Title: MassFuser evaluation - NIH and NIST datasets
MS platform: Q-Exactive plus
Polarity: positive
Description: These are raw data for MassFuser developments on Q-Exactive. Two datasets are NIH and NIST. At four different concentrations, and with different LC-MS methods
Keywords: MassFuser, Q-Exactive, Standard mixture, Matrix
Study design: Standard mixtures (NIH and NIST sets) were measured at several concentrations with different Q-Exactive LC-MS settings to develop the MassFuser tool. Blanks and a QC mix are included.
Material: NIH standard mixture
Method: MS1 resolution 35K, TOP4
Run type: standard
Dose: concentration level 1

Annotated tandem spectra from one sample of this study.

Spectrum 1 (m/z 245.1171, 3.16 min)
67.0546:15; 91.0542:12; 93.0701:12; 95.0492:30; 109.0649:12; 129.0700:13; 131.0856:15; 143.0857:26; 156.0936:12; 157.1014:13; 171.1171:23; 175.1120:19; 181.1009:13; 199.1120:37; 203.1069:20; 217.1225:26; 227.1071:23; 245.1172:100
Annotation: Composition C15H17O3+; not identified further.
Peak formulas, by exact mass: 245.1172 = precursor; 227.1071 = C15H15O2+ (loss of H2O); 217.1225 = C14H17O2+ (loss of CO); 203.1069 = C13H15O2+ (loss of C2H2O); 199.1120 = C14H15O+ (loss of CH2O2); 181.1009 = C14H13+ (loss of CH2O2 + H2O); 175.1120 = C12H15O+ (loss of C3H2O2); 171.1171 = C13H15+ (loss of C2H2O3); 157.1014 = C12H13+ (loss of C3H4O3); 156.0936 = C12H12+•; 143.0857 = C11H11+; 131.0856 = C10H11+; 129.0700 = C10H9+; 109.0649 = C7H9O+; 95.0492 = C6H7O+; 93.0701 = C7H9+; 91.0542 = C7H7+; 67.0546 = C5H7+

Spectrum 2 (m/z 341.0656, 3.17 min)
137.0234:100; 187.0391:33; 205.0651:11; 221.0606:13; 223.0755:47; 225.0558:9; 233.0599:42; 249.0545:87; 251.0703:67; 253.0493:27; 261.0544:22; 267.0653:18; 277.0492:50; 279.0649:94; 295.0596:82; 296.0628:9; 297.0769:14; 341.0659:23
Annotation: Composition C18H13O7+; not identified further.
Peak formulas, by exact mass: 341.0659 = precursor; 297.0769 = C17H13O5+ (loss of CO2); 295.0596 = C17H11O5+ (loss of CH2O2); 279.0649 = C17H11O4+ (loss of CH2O3); 277.0492 = C17H9O4+ (loss of CH2O2 + H2O); 267.0653 = C16H11O4+ (loss of C2H2O3); 261.0544 = C17H9O3+ (loss of CH4O4); 253.0493 = C15H9O4+ (loss of C3H4O3); 251.0703 = C16H11O3+ (loss of C2H2O4); 249.0545 = C16H9O3+ (loss of C2H4O4); 233.0599 = C16H9O2+; 223.0755 = C15H11O2+; 221.0606 = C15H9O2+; 205.0651 = C15H9O+; 187.0391 = C11H7O3+; 137.0234 = C7H5O3+
Ranked candidates: Przewalskinic acid A, O=C(O)C=Cc1ccc(O)c2c1C(C(=O)O)C(c1ccc(O)c(O)c1)O2 as [M+H-H2O]+: 30%; Salvianolic acid G, O=C(O)C1Cc2ccc(O)c3c2C(=Cc2ccc(O)c(O)c2O3)C1=O as [M+H]+: 7%; O=C(O)C=Cc1ccc(O)c(O)c1C(=Cc1ccc(O)c(O)c1)C(=O)O as [M+H-H2O]+: 4%; something else: 59%

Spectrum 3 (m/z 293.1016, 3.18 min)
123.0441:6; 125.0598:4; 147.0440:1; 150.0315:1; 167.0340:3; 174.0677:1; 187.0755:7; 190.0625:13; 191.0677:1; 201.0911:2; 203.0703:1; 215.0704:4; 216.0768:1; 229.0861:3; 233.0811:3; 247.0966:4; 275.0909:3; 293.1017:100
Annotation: 5-hydroxy-7-(hydroxymethyl)-2-methyl-2-(5-oxooxolan-2-yl)-3H-chromen-4-one, C15H16O6, [M+H]+, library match (level 2). SMILES CC1(C2CCC(=O)O2)CC(=O)c2c(O)cc(CO)cc2O1 No standard was run, so an isomer is possible.
Peak formulas, by exact mass: 293.1017 = precursor; 275.0909 = C15H15O5+ (loss of H2O); 247.0966 = C14H15O4+ (loss of CH2O2); 233.0811 = C13H13O4+ (loss of C2H4O2); 229.0861 = C14H13O3+ (loss of CH2O2 + H2O); 215.0704 = C13H11O3+ (loss of C2H6O3); 203.0703 = C12H11O3+ (loss of C3H6O3); 201.0911 = C13H13O2+ (loss of C2H4O4); 190.0625 = C11H10O3+•; 187.0755 = C12H11O2+; 167.0340 = C8H7O4+; 147.0440 = C9H7O2+; 125.0598 = C7H9O2+; 123.0441 = C7H7O2+

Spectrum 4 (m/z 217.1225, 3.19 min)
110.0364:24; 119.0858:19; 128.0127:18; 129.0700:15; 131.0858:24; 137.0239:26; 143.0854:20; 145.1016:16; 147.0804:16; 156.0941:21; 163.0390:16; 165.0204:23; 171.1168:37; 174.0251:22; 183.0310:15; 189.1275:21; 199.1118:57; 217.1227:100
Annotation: Composition C14H17O2+; not identified further.
Peak formulas, by exact mass: 217.1227 = precursor; 199.1118 = C14H15O+ (loss of H2O); 189.1275 = C13H17O+ (loss of CO); 171.1168 = C13H15+ (loss of CH2O2); 156.0941 = C12H12+•; 147.0804 = C10H11O+ (loss of C4H6O); 145.1016 = C11H13+ (loss of C3H4O2); 143.0854 = C11H11+ (loss of C3H6O2); 131.0858 = C10H11+ (loss of C4H6O2); 129.0700 = C10H9+ (loss of C4H8O2); 119.0858 = C9H11+ (loss of C5H6O2); 110.0364 = C6H6O2+•

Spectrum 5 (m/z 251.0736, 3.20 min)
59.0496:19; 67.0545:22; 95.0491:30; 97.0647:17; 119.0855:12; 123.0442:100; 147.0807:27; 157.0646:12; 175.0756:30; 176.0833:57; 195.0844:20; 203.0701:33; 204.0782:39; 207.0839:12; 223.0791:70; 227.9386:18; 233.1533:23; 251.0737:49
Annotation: Formula only (level 4): ion C13H15O3S+; adduct uncertain.
Peak formulas, by exact mass: 251.0737 = precursor; 223.0791 = C12H15O2S+ (loss of CO); 207.0839 = C12H15OS+ (loss of CO2); 204.0782 = C12H12O3+•; 203.0701 = C12H11O3+ (loss of CH4S); 195.0844 = C11H15OS+ (loss of C2O2); 176.0833 = C11H12O2+•; 175.0756 = C11H11O2+ (loss of C2H4OS); 157.0646 = C11H9O+ (loss of C2H6O2S); 147.0807 = C10H11O+; 123.0442 = C7H7O2+; 119.0855 = C9H11+; 97.0647 = C6H9O+; 95.0491 = C6H7O+; 67.0545 = C5H7+; 59.0496 = C3H7O+
